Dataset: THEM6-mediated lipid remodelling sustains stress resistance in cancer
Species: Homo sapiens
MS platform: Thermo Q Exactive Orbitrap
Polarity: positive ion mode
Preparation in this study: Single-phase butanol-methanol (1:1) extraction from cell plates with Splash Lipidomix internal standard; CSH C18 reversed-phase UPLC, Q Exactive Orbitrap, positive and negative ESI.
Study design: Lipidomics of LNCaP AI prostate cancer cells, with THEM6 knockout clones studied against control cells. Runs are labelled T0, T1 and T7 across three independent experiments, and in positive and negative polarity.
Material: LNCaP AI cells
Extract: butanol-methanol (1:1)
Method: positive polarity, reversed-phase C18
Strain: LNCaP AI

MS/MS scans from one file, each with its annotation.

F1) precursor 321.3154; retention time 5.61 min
tall (>33%): 321.3152 [C22H41O+ (precursor)]
medium (8-33%): 303.3049 [C22H39+] 123.1171 [C9H15+] 109.1017 [C8H13+] 97.1013 [C7H13+] 95.0855 [C7H11+] 83.0857 [C6H11+] 81.0700 [C6H9+]
short (<8%): 310.1420 137.1333 [C10H17+] 132.1276 111.1171 [C8H15+] 69.0700 [C5H9+] 67.0548 [C5H7+] 64.0419 60.9213
Which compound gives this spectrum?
The ion is C22H41O+. Estimated probability 1.00.

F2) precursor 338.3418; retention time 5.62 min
tall (>33%): 338.3418 [C22H44NO+ (precursor)] 321.3152 [C22H41O+]
medium (8-33%): 303.3046 [C22H39+] 149.1326 [C11H17+] 135.1169 [C10H15+] 128.1071 [C7H14NO+] 121.1013 [C9H13+] 114.0914 [C6H12NO+] 111.1170 [C8H15+] 109.1013 [C8H13+] 97.1013 [C7H13+] 95.0856 [C7H11+] 83.0856 [C6H11+] 81.0700 [C6H9+] 71.0857 [C5H11+] 69.0701 [C5H9+] 57.0703 [C4H9+]
short (<8%): 123.1169 [C9H15+]
Identity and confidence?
C22H43NO, seen as [M+H]+: FA 22:1 amide.

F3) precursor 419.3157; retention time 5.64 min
tall (>33%): 149.0234 [C8H5O3+] 85.1012 [C6H13+] 71.0857 [C5H11+]
medium (8-33%): 57.0703 [C4H9+]
short (<8%): 167.0338 [C8H7O4+] 127.1484 [C9H19+]
Annotation?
The ion is best explained as C26H43O4+.

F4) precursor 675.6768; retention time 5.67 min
tall (>33%): 338.3414 [C22H44NO+]
medium (8-33%): 321.3154 [C22H41O+] 303.3052 [C22H39+] 184.0735 59.0495 [C3H7O+]
short (<8%): 438.9372 298.9293 295.9249 292.3535 272.9554 183.7834 115.0765 111.1174 [C8H15+] 95.0856 [C7H11+] 83.0854 [C6H11+] 81.0700 [C6H9+] 62.0450
What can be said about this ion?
The ion is C44H87N2O2+. Estimated probability 0.98.

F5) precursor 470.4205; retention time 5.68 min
tall (>33%): 270.2427 [C16H32NO2+]
medium (8-33%): 288.2543 [C16H34NO3+]
Identity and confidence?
The ion is C28H56NO4+. Estimated probability 0.99.

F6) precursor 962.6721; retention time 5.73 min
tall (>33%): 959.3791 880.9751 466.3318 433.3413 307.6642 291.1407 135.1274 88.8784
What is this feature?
Unassigned.

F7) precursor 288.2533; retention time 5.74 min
tall (>33%): 106.0864 [C4H12NO2+] 88.0758 [C4H10NO+]
medium (8-33%): 288.2529 [C16H34NO3+ (precursor)] 227.2005 [C14H27O2+]
Annotation?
Lauryl diethanolamide, CCCCCCCCCCCC(=O)N(CCO)CCO or a close isomer (C16H33NO3, [M+H]+). Likely class: Fatty Acyls. Estimated probability 0.99.
Structure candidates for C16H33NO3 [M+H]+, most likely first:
Lauryl diethanolamide, CCCCCCCCCCCC(=O)N(CCO)CCO, p=16%
not listed, p=84%

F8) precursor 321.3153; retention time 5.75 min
tall (>33%): 321.3152 [C22H41O+ (precursor)]
medium (8-33%): 303.3043 [C22H39+] 140.1614 123.1170 [C9H15+] 111.1172 [C8H15+] 97.1013 [C7H13+] 95.0856 [C7H11+] 83.0858 [C6H11+]
short (<8%): 314.6910 306.3337 220.0244 197.1895 [C13H25O+] 72.0907 69.0703 [C5H9+] 57.9317 57.0705 [C4H9+]
Best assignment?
The ion is C22H41O+. Likely class: Fatty Acyls. Estimated probability 1.00.

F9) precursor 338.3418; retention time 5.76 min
tall (>33%): 338.3418 [C22H44NO+ (precursor)] 321.3152 [C22H41O+]
medium (8-33%): 303.3047 [C22H39+] 149.1327 [C11H17+] 135.1169 [C10H15+] 121.1013 [C9H13+] 114.0915 [C6H12NO+] 111.1169 [C8H15+] 109.1013 [C8H13+] 97.1013 [C7H13+] 95.0856 [C7H11+] 83.0856 [C6H11+] 81.0700 [C6H9+] 71.0857 [C5H11+] 69.0701 [C5H9+] 57.0703 [C4H9+]
short (<8%): 128.1071 [C7H14NO+] 123.1169 [C9H15+]
Which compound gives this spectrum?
[M+H]+ of FA 22:1 amide, C22H43NO; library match, given at the level the spectrum supports.

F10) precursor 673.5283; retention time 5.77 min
tall (>33%): 184.0735 [C5H15NO4P+]
Identity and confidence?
sphingomyelin; SM 32:2;O2; C37H73N2O6P; [M+H]+. Sum composition; the individual chains are not resolved.

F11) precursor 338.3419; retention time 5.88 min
tall (>33%): 338.3417 [C22H44NO+ (precursor)] 321.3152 [C22H41O+]
medium (8-33%): 303.3047 [C22H39+] 149.1325 [C11H17+] 135.1169 [C10H15+] 128.1070 [C7H14NO+] 123.1168 [C9H15+] 121.1011 [C9H13+] 114.0915 [C6H12NO+] 111.1169 [C8H15+] 109.1012 [C8H13+] 97.1013 [C7H13+] 95.0856 [C7H11+] 83.0856 [C6H11+] 81.0700 [C6H9+] 71.0857 [C5H11+] 69.0701 [C5H9+] 57.0702 [C4H9+]
Identity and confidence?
C22H43NO, seen as [M+H]+: FA 22:1 amide.

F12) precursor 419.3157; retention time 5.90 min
tall (>33%): 149.0235 [C8H5O3+] 85.1013 [C6H13+] 71.0857 [C5H11+]
medium (8-33%): 57.0703 [C4H9+]
short (<8%): 127.1483 [C9H19+]
Identity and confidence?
The ion is best explained as C26H43O4+.

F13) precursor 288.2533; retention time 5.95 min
tall (>33%): 106.0864 [C4H12NO2+] 88.0758 [C4H10NO+]
medium (8-33%): 288.2530 [C16H34NO3+ (precursor)] 227.2007 [C14H27O2+]
Identity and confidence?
Level 2: Lauryl diethanolamide | C16H33NO3 | [M+H]+ | CCCCCCCCCCCC(=O)N(CCO)CCO Chain, branch and double-bond positions are not determined. Compound class: Lipids and lipid-like molecules / Fatty Acyls.

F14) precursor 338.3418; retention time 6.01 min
tall (>33%): 338.3417 [C22H44NO+ (precursor)] 321.3152 [C22H41O+]
medium (8-33%): 303.3046 [C22H39+] 149.1326 [C11H17+] 135.1168 [C10H15+] 128.1070 [C7H14NO+] 123.1169 [C9H15+] 121.1013 [C9H13+] 114.0914 [C6H12NO+] 111.1169 [C8H15+] 109.1013 [C8H13+] 97.1013 [C7H13+] 95.0857 [C7H11+] 83.0856 [C6H11+] 81.0700 [C6H9+] 71.0857 [C5H11+] 69.0701 [C5H9+] 57.0703 [C4H9+]
Best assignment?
FA 22:1 amide, C22H43NO, [M+H]+ (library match).

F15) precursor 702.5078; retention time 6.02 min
tall (>33%): 184.0734 [C5H15NO4P+]
short (<8%): 59.0494 [C3H7O+]
What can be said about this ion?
PC 30:2, C38H72NO8P, [M+H]+; phosphatidylcholine by its class-specific fragments. Sum composition; the individual chains are not resolved.

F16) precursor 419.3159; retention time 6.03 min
tall (>33%): 149.0234 [C8H5O3+] 85.1013 [C6H13+] 71.0857 [C5H11+]
medium (8-33%): 57.0703 [C4H9+]
short (<8%): 127.1482 [C9H19+]
What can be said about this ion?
C26H43O4+ fits the precursor and fragments; [M+H]+ of C26H42O4. Structure not assigned.

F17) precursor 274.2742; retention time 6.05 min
tall (>33%): 274.2741 [C16H36NO2+ (precursor)]
short (<8%): 256.2649 [C16H34NO+] 71.0857 [C5H11+] 69.0462 66.0519
Best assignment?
The ion is C16H36NO2+. Estimated probability 0.97.

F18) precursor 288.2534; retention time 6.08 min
tall (>33%): 106.0863 [C4H12NO2+] 88.0757 [C4H10NO+]
medium (8-33%): 288.2532 [C16H34NO3+ (precursor)] 227.2002 [C14H27O2+]
What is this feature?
Lauryl diethanolamide, C16H33NO3, [M+H]+, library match (level 2). SMILES CCCCCCCCCCCC(=O)N(CCO)CCO Chain, branch and double-bond positions are not determined. Class: Lipids and lipid-like molecules > Fatty Acyls.

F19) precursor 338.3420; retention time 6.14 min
tall (>33%): 338.3416 [C22H44NO+ (precursor)] 321.3152 [C22H41O+] 303.3045 [C22H39+]
medium (8-33%): 149.1326 [C11H17+] 135.1169 [C10H15+] 123.1169 [C9H15+] 121.1012 [C9H13+] 114.0915 [C6H12NO+] 111.1169 [C8H15+] 109.1013 [C8H13+] 100.0757 [C5H10NO+] 97.1012 [C7H13+] 95.0856 [C7H11+] 83.0856 [C6H11+] 81.0700 [C6H9+] 71.0857 [C5H11+] 69.0701 [C5H9+] 57.0702 [C4H9+]
Best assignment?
[M+H]+ of FA 22:1 amide, C22H43NO; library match, given at the level the spectrum supports.

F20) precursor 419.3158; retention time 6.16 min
tall (>33%): 149.0235 [C8H5O3+] 85.1013 [C6H13+] 71.0858 [C5H11+]
medium (8-33%): 57.0703 [C4H9+]
short (<8%): 167.0340 [C8H7O4+] 127.1481 [C9H19+]
Identity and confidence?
C26H43O4+ fits the precursor and fragments; [M+H]+ of C26H42O4. Structure not assigned.

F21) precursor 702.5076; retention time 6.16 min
tall (>33%): 184.0734 [C5H15NO4P+]
What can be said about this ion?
[M+H]+ of PC 30:2, C38H72NO8P (rule-based lipid annotation).

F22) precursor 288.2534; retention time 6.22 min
tall (>33%): 106.0864 [C4H12NO2+] 88.0758 [C4H10NO+]
medium (8-33%): 288.2534 [C16H34NO3+ (precursor)] 227.2008 [C14H27O2+]
short (<8%): 270.2439 [C16H32NO2+]
What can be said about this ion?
[M+H]+ of Lauryl diethanolamide (C16H33NO3); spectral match. CCCCCCCCCCCC(=O)N(CCO)CCO Branching and double-bond position are not determined by this spectrum.

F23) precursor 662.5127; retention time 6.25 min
tall (>33%): 184.0734 [C5H15NO4P+]
Annotation?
Lipid: PC O-28:1 (C36H72NO7P, [M+H]+). Only the total of carbons and double bonds is known.

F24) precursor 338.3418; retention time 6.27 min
tall (>33%): 338.3417 [C22H44NO+ (precursor)] 321.3152 [C22H41O+]
medium (8-33%): 303.3045 [C22H39+] 149.1326 [C11H17+] 135.1168 [C10H15+] 123.1168 [C9H15+] 121.1012 [C9H13+] 114.0915 [C6H12NO+] 111.1169 [C8H15+] 109.1013 [C8H13+] 97.1013 [C7H13+] 95.0856 [C7H11+] 83.0856 [C6H11+] 81.0699 [C6H9+] 71.0857 [C5H11+] 69.0701 [C5H9+] 57.0703 [C4H9+]
short (<8%): 128.1071 [C7H14NO+]
What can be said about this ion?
FA 22:1 amide, C22H43NO, [M+H]+ (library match).

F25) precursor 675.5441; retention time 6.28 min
tall (>33%): 184.0734 [C5H15NO4P+]
medium (8-33%): 338.3424 [C22H44NO+]
short (<8%): 321.3146 [C22H41O+] 59.0494 [C3H7O+]
Identity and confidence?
sphingomyelin; SM 32:1;O2; C37H75N2O6P; [M+H]+. Sum composition; the individual chains are not resolved.

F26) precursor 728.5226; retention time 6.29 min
tall (>33%): 184.0734 [C5H15NO4P+]
medium (8-33%): 59.0494 [C3H7O+]
Identity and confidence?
[M+H]+ of PC 32:3, C40H74NO8P (rule-based lipid annotation). Only the total of carbons and double bonds is known.

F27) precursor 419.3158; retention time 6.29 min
tall (>33%): 149.0235 [C8H5O3+] 85.1013 [C6H13+] 71.0857 [C5H11+] 57.0703 [C4H9+]
short (<8%): 127.1483 [C9H19+]
Which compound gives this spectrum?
Level 4: C26H43O4+.

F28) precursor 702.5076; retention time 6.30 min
tall (>33%): 184.0734 [C5H15NO4P+]
What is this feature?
Fragments are those of a phosphatidylcholine. Mass fits PC 30:2, C38H72NO8P, as [M+H]+. Only the total of carbons and double bonds is known.

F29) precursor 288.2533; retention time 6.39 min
tall (>33%): 106.0864 [C4H12NO2+] 88.0758 [C4H10NO+]
medium (8-33%): 288.2533 [C16H34NO3+ (precursor)] 227.2008 [C14H27O2+]
short (<8%): 70.0653 [C4H8N+]
What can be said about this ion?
Putatively Lauryl diethanolamide (C16H33NO3, [M+H]+): CCCCCCCCCCCC(=O)N(CCO)CCO The spectrum does not place double bonds or branches.
